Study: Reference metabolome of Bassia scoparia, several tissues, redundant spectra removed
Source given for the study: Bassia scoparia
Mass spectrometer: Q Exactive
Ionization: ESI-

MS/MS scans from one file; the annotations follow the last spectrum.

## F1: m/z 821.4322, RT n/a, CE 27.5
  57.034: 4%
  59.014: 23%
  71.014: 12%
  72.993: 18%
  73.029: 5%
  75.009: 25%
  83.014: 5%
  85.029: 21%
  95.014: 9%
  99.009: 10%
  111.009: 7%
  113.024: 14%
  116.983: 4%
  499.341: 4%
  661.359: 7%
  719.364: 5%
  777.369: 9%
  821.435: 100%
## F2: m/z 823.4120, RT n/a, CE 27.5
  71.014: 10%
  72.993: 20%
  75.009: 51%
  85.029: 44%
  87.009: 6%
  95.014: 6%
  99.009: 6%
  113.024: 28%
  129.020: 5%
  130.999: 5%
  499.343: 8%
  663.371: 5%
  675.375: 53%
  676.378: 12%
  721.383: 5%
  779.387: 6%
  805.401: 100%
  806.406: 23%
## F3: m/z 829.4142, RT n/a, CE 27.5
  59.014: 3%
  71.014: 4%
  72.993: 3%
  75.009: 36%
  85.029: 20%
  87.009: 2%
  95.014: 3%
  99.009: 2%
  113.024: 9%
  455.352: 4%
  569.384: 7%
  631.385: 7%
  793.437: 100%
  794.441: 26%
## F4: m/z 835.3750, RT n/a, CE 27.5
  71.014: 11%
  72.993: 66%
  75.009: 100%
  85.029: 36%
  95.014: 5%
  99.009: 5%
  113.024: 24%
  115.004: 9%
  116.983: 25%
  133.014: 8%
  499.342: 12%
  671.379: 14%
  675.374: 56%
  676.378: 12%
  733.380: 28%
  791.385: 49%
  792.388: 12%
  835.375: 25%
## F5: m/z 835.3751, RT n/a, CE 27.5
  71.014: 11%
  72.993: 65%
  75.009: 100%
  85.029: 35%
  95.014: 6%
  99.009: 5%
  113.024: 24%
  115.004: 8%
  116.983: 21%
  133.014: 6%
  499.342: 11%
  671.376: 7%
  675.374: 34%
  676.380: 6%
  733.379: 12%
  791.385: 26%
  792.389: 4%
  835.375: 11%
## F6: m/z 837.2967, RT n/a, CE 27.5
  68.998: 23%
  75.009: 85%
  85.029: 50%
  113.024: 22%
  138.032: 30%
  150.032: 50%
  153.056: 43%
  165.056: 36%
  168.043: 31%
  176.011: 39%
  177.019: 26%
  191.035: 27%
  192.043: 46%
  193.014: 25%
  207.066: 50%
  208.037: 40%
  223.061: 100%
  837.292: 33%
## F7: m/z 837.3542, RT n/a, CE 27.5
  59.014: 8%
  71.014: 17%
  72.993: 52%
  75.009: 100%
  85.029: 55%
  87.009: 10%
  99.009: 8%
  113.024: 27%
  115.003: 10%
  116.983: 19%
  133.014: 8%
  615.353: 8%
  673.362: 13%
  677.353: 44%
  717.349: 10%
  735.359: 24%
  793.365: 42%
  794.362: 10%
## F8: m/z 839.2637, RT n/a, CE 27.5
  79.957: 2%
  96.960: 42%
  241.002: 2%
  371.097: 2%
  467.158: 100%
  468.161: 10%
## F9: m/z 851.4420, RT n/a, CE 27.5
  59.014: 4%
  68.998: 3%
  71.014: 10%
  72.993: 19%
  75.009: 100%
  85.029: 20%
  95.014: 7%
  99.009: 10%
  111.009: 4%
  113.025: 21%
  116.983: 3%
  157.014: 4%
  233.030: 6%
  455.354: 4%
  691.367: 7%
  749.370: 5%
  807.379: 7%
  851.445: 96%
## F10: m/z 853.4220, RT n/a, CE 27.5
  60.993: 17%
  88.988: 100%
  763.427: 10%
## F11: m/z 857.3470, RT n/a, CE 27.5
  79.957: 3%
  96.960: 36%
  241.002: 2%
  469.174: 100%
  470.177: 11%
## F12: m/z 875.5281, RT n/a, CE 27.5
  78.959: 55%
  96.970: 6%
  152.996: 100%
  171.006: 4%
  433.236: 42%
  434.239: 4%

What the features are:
F1 (821.4322): Ion C43H65O15-, likely [M-H]- of C43H66O15; structure open.
Assigned peaks: 57.034 C3H5O-; 59.014 C2H3O2-; 71.014 C3H3O2-; 72.993 C2HO3-; 73.029 C3H5O2-; 75.009 C2H3O3-; 83.014 C4H3O2-; 85.029 C4H5O2-; 95.014 C5H3O2-; 99.009 C4H3O3-; 111.009 C5H3O3-; 113.024 C5H5O3-; 116.983 C3HO5-; 661.359 C36H53O11- (C7H12O4 lost); 821.435 C43H65O15- precursor
F2 (823.4120): Ion C42H63O16-, likely [M-H]- of C42H64O16; structure open.
Assigned peaks: 71.014 C3H3O2-; 72.993 C2HO3-; 75.009 C2H3O3-; 85.029 C4H5O2-; 87.009 C3H3O3-; 95.014 C5H3O2-; 99.009 C4H3O3-; 113.024 C5H5O3-; 129.020 C5H5O4-; 130.999 C4H3O5-; 499.343 C31H47O5-; 675.375 C37H55O11- (C5H8O5 lost); 721.383 C38H57O13- (C4H6O3 lost); 779.387 C40H59O15- (C2H4O lost); 805.401 C42H61O15- (H2O lost)
F3 (829.4142): Zingibroside R1, CC1(C)CCC2(C(=O)O)CCC3(C)C(=CCC4C5(C)CCC(OC6OC(C(=O)O)C(O)C(O)C6OC6OC(CO)C(O)C(O)C6O)C(C)(C)C5CCC43C)C2C1 or a close isomer (C42H66O14, [M+Cl]-). Confidence 0.93.
Ranked candidates for C42H66O14 [M+Cl]-: Wedelin, CC1(C)CCC2(C(=O)OC3OC(CO)C(O)C(O)C3O)CCC3(C)C(=CCC4C5(C)CCC(OC6OC(C(=O)O)C(O)C(O)C6O)C(C)(C)C5CCC43C)C2C1 (0.30); CC1(C)CCC2(C(=O)O)CCC3(C)C(=CCC4C5(C)CCC(OC6OC(C(=O)O)C(O)C(OC7OC(CO)C(O)C(O)C7O)C6O)C(C)(C)C5CCC43C)C2C1 (0.05); Zingibroside R1, CC1(C)CCC2(C(=O)O)CCC3(C)C(=CCC4C5(C)CCC(OC6OC(C(=O)O)C(O)C(O)C6OC6OC(CO)C(O)C(O)C6O)C(C)(C)C5CCC43C)C2C1 (0.04); not listed (0.61)
Assigned peaks: 71.014 C3H3O2-; 75.009 C2H3O3-; 85.029 C4H5O2-; 113.024 C5H5O3-; 569.384 C29H58ClO8-; 793.437 C42H65O14- (HCl lost)
F4 (835.3750): Ion C42H59O17-, likely [M-H]- of C42H60O17; structure open.
Assigned peaks: 71.014 C3H3O2-; 72.993 C2HO3-; 75.009 C2H3O3-; 85.029 C4H5O2-; 95.014 C5H3O2-; 99.009 C4H3O3-; 113.024 C5H5O3-; 115.004 C4H3O4-; 116.983 C3HO5-; 133.014 C4H5O5-; 733.380 C39H57O13- (C3H2O4 lost); 791.385 C41H59O15- (CO2 lost); 835.375 C42H59O17- precursor
F5 (835.3751): Ion C42H59O17-, likely [M-H]- of C42H60O17; structure open. Confidence 0.94.
Assigned peaks: 71.014 C3H3O2-; 72.993 C2HO3-; 75.009 C2H3O3-; 85.029 C4H5O2-; 95.014 C5H3O2-; 99.009 C4H3O3-; 113.024 C5H5O3-; 115.004 C4H3O4-; 116.983 C3HO5-; 133.014 C4H5O5-; 499.342 C31H47O5-; 835.375 C42H59O17- precursor
F6 (837.2967): Ion C43H49O17-, likely [M-H]- of C43H50O17; structure open.
Ranked candidates for C43H50O17 [M-H]-: COc1cc(C(O)C(CO)Oc2c(OC)cc(C3OCC4C(c5cc(OC)c(OC(CO)C(=O)c6cc(OC)c(O)c(OC)c6)c(OC)c5)OCC34)cc2OC)ccc1O (in silico) (0.09); COc1ccc(C(O)C(CO)Oc2c(OC)cc(C3OCC4C(c5cc(OC)c(OC(CO)C(=O)c6cc(OC)c(O)c(OC)c6)c(OC)c5)OCC34)cc2OC)cc1O (in silico) (0.04); not listed (0.87)
Assigned peaks: 68.998 C3HO2-; 75.009 C2H3O3-; 85.029 C4H5O2-; 113.024 C5H5O3-; 138.032 C7H6O3-•; 150.032 C8H6O3-•; 153.056 C8H9O3-; 165.056 C9H9O3-; 168.043 C8H8O4-•; 177.019 C9H5O4-; 191.035 C10H7O4-; 192.043 C10H8O4-•; 193.014 C9H5O5-; 207.066 C11H11O4-; 208.037 C10H8O5-•; 223.061 C11H11O5-; 837.292 C43H49O17- precursor
F7 (837.3542): Ion C41H57O18-, likely [M-H]- of C41H58O18; structure open. Confidence 0.96.
Assigned peaks: 59.014 C2H3O2-; 71.014 C3H3O2-; 72.993 C2HO3-; 75.009 C2H3O3-; 85.029 C4H5O2-; 87.009 C3H3O3-; 99.009 C4H3O3-; 113.024 C5H5O3-; 115.003 C4H3O4-; 116.983 C3HO5-; 133.014 C4H5O5-; 615.353 C35H51O9-; 673.362 C37H53O11- (C4H4O7 lost); 717.349 C38H53O13- (C3H4O5 lost); 735.359 C38H55O14- (C3H2O4 lost); 793.365 C40H57O16- (CO2 lost)
F8 (839.2637): Unassigned.
F9 (851.4420): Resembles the [M+HCOO]- spectrum of Wedelin (CC1(C)CCC2(C(=O)OC3OC(CO)C(O)C(O)C3O)CCC3(C)C(=CCC4C5(C)CCC(OC6OC(C(=O)O)C(O)C(O)C6O)C(C)(C)C5CCC43C)C2C1, m/z 839.4435); the precursor differs by +C. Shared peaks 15, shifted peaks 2. Likely C43H66O14, observed as [M+HCOO]-. The formula is firmer than the structure.
Assigned peaks: 59.014 C2H3O2-; 68.998 C3HO2-; 71.014 C3H3O2-; 72.993 C2HO3-; 75.009 C2H3O3-; 85.029 C4H5O2-; 95.014 C5H3O2-; 99.009 C4H3O3-; 111.009 C5H3O3-; 113.025 C5H5O3-; 455.354 C30H47O3-; 851.445 C44H67O16- precursor
F10 (853.4220): Not annotated.
F11 (857.3470): No annotation.
F12 (875.5281): No confident match or formula.
